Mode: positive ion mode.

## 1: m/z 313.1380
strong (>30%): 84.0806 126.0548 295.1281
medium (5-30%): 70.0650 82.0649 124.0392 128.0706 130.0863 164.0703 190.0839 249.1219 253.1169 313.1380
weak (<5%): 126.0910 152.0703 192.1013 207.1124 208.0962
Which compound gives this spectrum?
Fragment formulas: 295.1281 C14H19N2O5+, 128.0706 C6H10NO2+, 126.0548 C6H8NO2+, 124.0392 C6H6NO2+, 84.0806 C5H10N+, 82.0649 C5H8N+. C14H21N2O6+; most likely C14H20N2O6 as [M+H]+. No structure assigned. Eluted at 1.1 min.

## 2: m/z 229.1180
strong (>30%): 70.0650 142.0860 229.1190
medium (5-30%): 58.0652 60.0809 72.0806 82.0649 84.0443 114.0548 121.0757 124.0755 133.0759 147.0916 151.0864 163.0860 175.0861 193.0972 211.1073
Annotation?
Main product ions: 211.1073 C10H15N2O3+, 193.0972 C10H13N2O2+, 147.0916 C9H11N2+, 142.0860 C7H12NO2+, 70.0650 C4H8N+, 60.0809 C3H10N+. C10H17N2O4+; most likely C10H16N2O4 as [M+H]+. No structure assigned. Eluted at 1.1 min.

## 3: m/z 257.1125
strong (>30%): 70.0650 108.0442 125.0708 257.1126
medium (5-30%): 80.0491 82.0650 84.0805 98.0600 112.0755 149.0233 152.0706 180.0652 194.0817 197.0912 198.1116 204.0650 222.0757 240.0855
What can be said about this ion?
Fragment formulas: 125.0708 C6H9N2O+, 108.0442 C6H6NO+, 70.0650 C4H8N+. Composition C11H17N2O5+; not identified further. Eluted at 1.1 min.
Ranked candidates for C11H16N2O5 [M+H]+: 1-(beta-Ribofuranosyl)-1,4-dihydronicotinamide, NC(=O)C1=CN(C2OC(CO)C(O)C2O)C=CC1 (42%); NC(=O)C1(C2OC(CO)C(O)C2O)C=CC=CN1 (6%); O=C(NC1OC(CO)C(O)C1O)C1C=NC=CC1 (3%); other (49%)

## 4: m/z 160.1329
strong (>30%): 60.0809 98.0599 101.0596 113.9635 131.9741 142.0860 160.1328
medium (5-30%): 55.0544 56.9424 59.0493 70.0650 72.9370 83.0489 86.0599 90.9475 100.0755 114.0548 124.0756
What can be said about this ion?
Peaks explained: 101.0596 C5H9O2+, 98.0599 C5H8NO+, 60.0809 C3H10N+. Composition C8H18NO2+; not identified further. Eluted at 1.1 min.

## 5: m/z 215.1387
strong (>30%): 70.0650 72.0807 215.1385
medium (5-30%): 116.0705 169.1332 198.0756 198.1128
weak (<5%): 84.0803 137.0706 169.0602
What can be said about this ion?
Main product ions: 198.1128 C10H16NO3+, 169.1332 C9H17N2O+, 116.0705 C5H10NO2+, 72.0807 C4H10N+, 70.0650 C4H8N+. C10H19N2O3+; most likely C10H18N2O3 as [M+H]+. No structure assigned. Likely class: Carboxylic acids and derivatives. Eluted at 1.1 min.
Ranked candidates for C10H18N2O3 [M+H]+: 1-[2-(propylamino)acetyl]pyrrolidine-2-carboxylic acid, CCCNCC(=O)N1CCCC1C(=O)O (7%); Valylproline, CC(C)C(N)C(=O)N1CCCC1C(=O)O (5%); 1-[2-(propan-2-ylamino)acetyl]pyrrolidine-2-carboxylic acid, CC(C)NCC(=O)N1CCCC1C(=O)O (4%); other (84%)

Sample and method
Sample origin: Mus musculus
Mass spectrometer: Q Exactive
This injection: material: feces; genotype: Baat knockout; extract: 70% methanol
Dataset: BAAT knockout mouse metabolome
